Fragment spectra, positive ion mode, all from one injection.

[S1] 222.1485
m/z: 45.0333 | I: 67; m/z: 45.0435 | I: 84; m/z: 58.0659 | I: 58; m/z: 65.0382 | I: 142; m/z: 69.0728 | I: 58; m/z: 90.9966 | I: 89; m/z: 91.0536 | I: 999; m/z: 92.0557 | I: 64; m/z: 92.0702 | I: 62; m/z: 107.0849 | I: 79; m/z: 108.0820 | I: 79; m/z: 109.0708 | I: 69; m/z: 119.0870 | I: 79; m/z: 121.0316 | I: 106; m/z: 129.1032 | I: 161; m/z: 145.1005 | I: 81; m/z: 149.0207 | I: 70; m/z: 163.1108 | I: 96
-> The ion is C13H20NO2+. Likely class: Benzene and substituted derivatives. (p = 0.95). Elutes at 24.7 min.
Peak formulas, by exact mass: 45.0333: C2H5O+ | 58.0659: C3H8N+ | 65.0382: C5H5+ | 91.0536: C7H7+ | 92.0702: C3H10NO2+ | 107.0849: C8H11+ | 145.1005: C11H13+ | 163.1108: C11H15O+

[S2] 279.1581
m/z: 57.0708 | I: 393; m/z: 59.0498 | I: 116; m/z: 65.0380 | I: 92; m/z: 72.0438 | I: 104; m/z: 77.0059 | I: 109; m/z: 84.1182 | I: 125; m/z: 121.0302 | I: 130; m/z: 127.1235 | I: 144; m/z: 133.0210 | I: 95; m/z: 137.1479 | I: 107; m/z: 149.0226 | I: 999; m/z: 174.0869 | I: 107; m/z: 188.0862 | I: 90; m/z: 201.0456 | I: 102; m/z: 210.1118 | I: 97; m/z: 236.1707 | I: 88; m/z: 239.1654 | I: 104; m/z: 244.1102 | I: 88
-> Likely formula C16H22O4 ([M+H]+, ion C16H23O4+). Likely class: Benzene and substituted derivatives. (p = 0.93). Elutes at 24.5 min.
Possible structures for C16H22O4 [M+H]+ (probability): 0.26 Dibutyl phthalate, CCCCOC(=O)c1ccccc1C(=O)OCCCC | 0.10 Diisobutyl phthalate, CC(C)COC(=O)c1ccccc1C(=O)OCC(C)C | 0.06 Butyl isobutyl phthalate, CCCCOC(=O)c1ccccc1C(=O)OCC(C)C | 0.05 O=C1CCC2(CC1)OOC1(O2)C2CC3CC(C2)CC1C3 | 0.53 something else
Peak formulas, by exact mass: 57.0708: C4H9+ | 59.0498: C3H7O+ | 65.0380: C5H5+ | 149.0226: C8H5O3+

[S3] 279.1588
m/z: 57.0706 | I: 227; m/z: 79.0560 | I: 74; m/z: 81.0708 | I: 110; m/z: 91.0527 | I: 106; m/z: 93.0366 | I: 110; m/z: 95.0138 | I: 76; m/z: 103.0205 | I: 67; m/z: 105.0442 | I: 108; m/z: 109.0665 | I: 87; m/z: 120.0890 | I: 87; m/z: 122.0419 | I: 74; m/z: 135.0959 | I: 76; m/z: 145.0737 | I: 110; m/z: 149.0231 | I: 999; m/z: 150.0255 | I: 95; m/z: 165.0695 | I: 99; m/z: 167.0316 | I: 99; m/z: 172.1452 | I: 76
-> Likely formula C16H22O4 ([M+H]+, ion C16H23O4+). Likely class: Benzene and substituted derivatives. (p = 0.93). Elutes at 24.7 min.
Possible structures for C16H22O4 [M+H]+ (probability): 0.15 Diisobutyl phthalate, CC(C)COC(=O)c1ccccc1C(=O)OCC(C)C | 0.03 CC(C)COC(=O)c1ccccc1C(=O)OC(C)(C)C | 0.03 Octyl hydrogen phthalate, CCCCCCCCOC(=O)c1ccccc1C(=O)O | 0.79 something else
Peak formulas, by exact mass: 57.0706: C4H9+ | 81.0708: C6H9+ | 149.0231: C8H5O3+ | 165.0695: C13H9+

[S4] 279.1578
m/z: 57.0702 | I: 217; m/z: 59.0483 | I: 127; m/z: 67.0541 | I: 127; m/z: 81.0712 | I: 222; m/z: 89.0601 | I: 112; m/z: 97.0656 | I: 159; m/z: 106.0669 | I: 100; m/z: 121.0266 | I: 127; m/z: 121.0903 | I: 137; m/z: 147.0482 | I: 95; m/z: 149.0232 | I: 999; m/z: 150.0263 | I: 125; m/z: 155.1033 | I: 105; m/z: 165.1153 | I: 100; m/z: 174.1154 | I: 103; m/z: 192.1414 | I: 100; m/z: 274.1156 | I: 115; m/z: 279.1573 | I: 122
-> Likely formula C16H22O4 ([M+H]+, ion C16H23O4+). Likely class: Benzene and substituted derivatives. (p = 0.90). Elutes at 24.8 min.
Possible structures for C16H22O4 [M+H]+ (probability): 0.26 Dibutyl phthalate, CCCCOC(=O)c1ccccc1C(=O)OCCCC | 0.04 Diisobutyl phthalate, CC(C)COC(=O)c1ccccc1C(=O)OCC(C)C | 0.03 Butyl isobutyl phthalate, CCCCOC(=O)c1ccccc1C(=O)OCC(C)C | 0.67 something else
Peak formulas, by exact mass: 57.0702: C4H9+ | 59.0483: C3H7O+ | 67.0541: C5H7+ | 97.0656: C6H9O+ | 149.0232: C8H5O3+ | 279.1573: C16H23O4+ precursor

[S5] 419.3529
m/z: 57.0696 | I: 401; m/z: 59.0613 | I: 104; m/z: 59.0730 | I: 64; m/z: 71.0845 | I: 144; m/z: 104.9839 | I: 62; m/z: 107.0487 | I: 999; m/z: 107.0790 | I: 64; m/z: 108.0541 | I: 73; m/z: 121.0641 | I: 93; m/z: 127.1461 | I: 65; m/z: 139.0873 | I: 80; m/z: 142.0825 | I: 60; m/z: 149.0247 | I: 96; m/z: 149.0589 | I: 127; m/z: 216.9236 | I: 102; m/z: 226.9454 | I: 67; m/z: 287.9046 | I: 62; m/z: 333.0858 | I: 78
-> Likely formula C27H46O3 ([M+H]+, ion C27H47O3+). Likely class: Fatty Acyls. (p = 0.96). Elutes at 24.8 min.
Possible structures for C27H46O3 [M+H]+ (probability): 0.23 octadecyl 3-(4-hydroxyphenyl)propanoate, CCCCCCCCCCCCCCCCCCOC(=O)CCc1ccc(O)cc1 | 0.77 something else
Peak formulas, by exact mass: 57.0696: C4H9+ | 71.0845: C5H11+ | 107.0487: C7H7O+ | 121.0641: C8H9O+ | 149.0589: C9H9O2+

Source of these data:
Organism: Nepenthes x ventrata
Acquired on: Bruker Daltonics maXis series
Preparation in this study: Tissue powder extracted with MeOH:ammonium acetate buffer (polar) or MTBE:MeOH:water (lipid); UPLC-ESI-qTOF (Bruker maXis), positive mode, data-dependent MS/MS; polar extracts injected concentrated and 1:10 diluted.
Method: diluted 1:10 injection, positive mode
Time: 72 h
Extract: non-polar (MTBE)
Material: leaf blade
Treatment: fed Drosophila melanogaster
Dataset: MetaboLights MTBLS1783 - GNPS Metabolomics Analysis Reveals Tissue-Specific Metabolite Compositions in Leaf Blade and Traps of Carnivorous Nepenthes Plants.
